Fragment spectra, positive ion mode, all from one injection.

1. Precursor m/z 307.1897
strong (>30%): 151.0752 [C9H11O2+] 189.1271 [C13H17O+] 207.1377 [C13H19O2+] 231.1377 [C15H19O2+] 249.1480 [C15H21O3+] 289.1792 [C18H25O3+] 307.1893 [C18H27O4+ (precursor)]
medium (5-30%): 109.0647 [C7H9O+] 109.1011 [C8H13+] 141.0545 [C7H9O3+]
Best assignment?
Composition C18H27O4+; not identified further. Retention 419 s.

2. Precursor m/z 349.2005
strong (>30%): 285.1841 [C19H25O2+] 313.1786 [C20H25O3+] 331.1526 331.1897 [C20H27O4+] 349.1994 [C20H29O5+ (precursor)]
medium (5-30%): 95.0854 [C7H11+] 107.0853 [C8H11+] 119.0854 [C9H11+] 133.1008 285.1483 [C18H21O3+]
What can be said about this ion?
Composition C20H29O5+; not identified further. Retention 420 s.

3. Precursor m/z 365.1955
strong (>30%): 301.1786 [C19H25O3+] 329.1740 [C20H25O4+] 347.1849 [C20H27O5+] 365.1934 [C20H29O6+ (precursor)]
medium (5-30%): 81.0698 [C6H9+] 95.0854 [C7H11+] 107.0854 [C8H11+] 123.0803 [C8H11O+] 133.1009 283.1685 [C19H23O2+]
Best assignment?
Likely formula C20H28O6 ([M+H]+, ion C20H29O6+). Retention 421 s.

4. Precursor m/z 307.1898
strong (>30%): 111.0440 [C6H7O2+] 151.0752 [C9H11O2+] 231.1124 243.1374 [C16H19O2+] 271.1687 [C18H23O2+] 289.1427 289.1791 [C18H25O3+] 307.1887 [C18H27O4+ (precursor)]
medium (5-30%): 109.0647 [C7H9O+] 119.0854 [C9H11+]
Which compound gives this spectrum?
Composition C18H27O4+; not identified further. Retention 413 s.

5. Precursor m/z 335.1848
strong (>30%): 95.0853 [C7H11+] 107.0853 [C8H11+] 109.0646 [C7H9O+] 119.0854 [C9H11+] 271.1688 [C18H23O2+] 299.1632 [C19H23O3+] 299.1996 317.1737 [C19H25O4+] 317.2108 335.1830 [C19H27O5+ (precursor)]
Identity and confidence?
Composition C19H27O5+; not identified further. Retention 420 s.

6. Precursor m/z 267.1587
strong (>30%): 189.1272 [C13H17O+] 193.0856 [C11H13O3+] 203.1429 [C14H19O+] 221.1533 [C14H21O2+] 231.1377 [C15H19O2+] 249.1481 [C15H21O3+] 267.1578 [C15H23O4+ (precursor)]
medium (5-30%): 119.0854 [C9H11+] 151.0753 [C9H11O2+] 250.1515
What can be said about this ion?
Composition C15H23O4+; not identified further. Retention 419 s.

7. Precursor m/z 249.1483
strong (>30%): 203.1428 [C14H19O+] 231.1376 [C15H19O2+] 249.1479 [C15H21O3+ (precursor)]
medium (5-30%): 145.1010 157.1010 [C12H13+] 161.0959 [C11H13O+] 175.1115 [C12H15O+] 185.1322 [C14H17+] 189.1270 [C13H17O+] 231.1018
Annotation?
Likely formula C15H20O3 ([M+H]+, ion C15H21O3+). Retention 414 s.

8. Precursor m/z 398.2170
strong (>30%): 299.1633 [C19H23O3+] 317.1739 [C19H25O4+] 327.1586 [C20H23O4+] 345.1689 [C20H25O5+] 363.1796 [C20H27O6+] 381.1927
medium (5-30%): 95.0856 [C7H11+] 271.1685 [C18H23O2+] 335.1841 [C19H27O5+] 345.2062
What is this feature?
Likely formula C20H28O7 ([M+NH4]+, ion C20H32NO7+). Retention 420 s.

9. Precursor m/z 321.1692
strong (>30%): 257.1533 [C17H21O2+] 303.1581 [C18H23O4+] 321.1676 [C18H25O5+ (precursor)]
medium (5-30%): 93.0698 [C7H9+] 107.0853 [C8H11+] 119.0853 [C9H11+] 145.1009 275.1638 [C17H23O3+] 285.1480 [C18H21O3+] 303.1941
Best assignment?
Likely formula C18H24O5 ([M+H]+, ion C18H25O5+). Retention 418 s.

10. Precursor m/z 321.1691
strong (>30%): 257.1530 [C17H21O2+] 285.1478 [C18H21O3+] 303.1583 [C18H23O4+] 321.1678 [C18H25O5+ (precursor)]
medium (5-30%): 93.0698 [C7H9+] 107.0854 [C8H11+] 109.0647 [C7H9O+] 119.0852 [C9H11+] 145.1010 275.1638 [C17H23O3+]
Best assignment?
Likely formula C18H24O5 ([M+H]+, ion C18H25O5+). Retention 411 s.

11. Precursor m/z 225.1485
strong (>30%): 109.1011 [C8H13+] 149.0960 [C10H13O+] 207.1377 [C13H19O2+] 225.1480 [C13H21O3+ (precursor)]
medium (5-30%): 107.0854 [C8H11+] 121.1010 147.1166 [C11H15+] 161.1322 [C12H17+] 165.1273 [C11H17O+] 189.1271 [C13H17O+]
What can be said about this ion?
Likely formula C13H20O3 ([M+H]+, ion C13H21O3+). Retention 419 s.

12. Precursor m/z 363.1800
strong (>30%): 299.1631 [C19H23O3+] 345.1691 [C20H25O5+] 363.1776 [C20H27O6+ (precursor)]
medium (5-30%): 81.0700 [C6H9+] 107.0853 [C8H11+] 271.1682 [C18H23O2+] 281.1533 [C19H21O2+] 317.1727 327.1580 [C20H23O4+] 345.2062
Which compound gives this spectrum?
Composition C20H27O6+; not identified further. Retention 421 s.
